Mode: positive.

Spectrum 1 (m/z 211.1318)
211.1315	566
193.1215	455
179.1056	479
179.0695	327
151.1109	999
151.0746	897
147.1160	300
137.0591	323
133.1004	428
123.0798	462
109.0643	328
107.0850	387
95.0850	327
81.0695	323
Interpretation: The ion is C12H19O3+. Elutes at 6.5 min.

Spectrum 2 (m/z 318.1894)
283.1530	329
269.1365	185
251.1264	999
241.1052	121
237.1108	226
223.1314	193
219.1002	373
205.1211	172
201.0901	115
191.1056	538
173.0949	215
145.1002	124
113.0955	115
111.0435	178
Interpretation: C15H28NO6+; most likely C15H24O6 as [M+NH4]+. No structure assigned. Elutes at 6.5 min.

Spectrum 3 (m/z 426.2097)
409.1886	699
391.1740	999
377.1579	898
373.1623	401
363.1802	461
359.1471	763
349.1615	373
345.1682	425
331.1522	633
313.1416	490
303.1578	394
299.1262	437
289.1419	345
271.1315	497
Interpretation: C21H32NO8+; most likely C21H28O8 as [M+NH4]+. No structure assigned. Elutes at 6.5 min.

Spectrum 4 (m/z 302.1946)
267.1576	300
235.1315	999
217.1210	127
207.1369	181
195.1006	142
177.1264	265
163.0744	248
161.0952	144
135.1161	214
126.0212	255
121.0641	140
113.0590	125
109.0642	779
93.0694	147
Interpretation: C15H28NO5+; most likely C15H24O5 as [M+NH4]+. No structure assigned. Elutes at 6.5 min.

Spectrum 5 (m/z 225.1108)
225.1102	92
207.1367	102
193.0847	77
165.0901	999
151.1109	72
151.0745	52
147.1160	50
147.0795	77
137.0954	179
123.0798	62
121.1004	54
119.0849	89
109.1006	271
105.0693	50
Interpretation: The ion is C12H17O4+. Elutes at 6.5 min.

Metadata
Source given for the study: environmental samples
Sample metadata: method: laboratory 30; extract: PPL solid-phase extraction; material: marine dissolved organic matter, PPL extract
Data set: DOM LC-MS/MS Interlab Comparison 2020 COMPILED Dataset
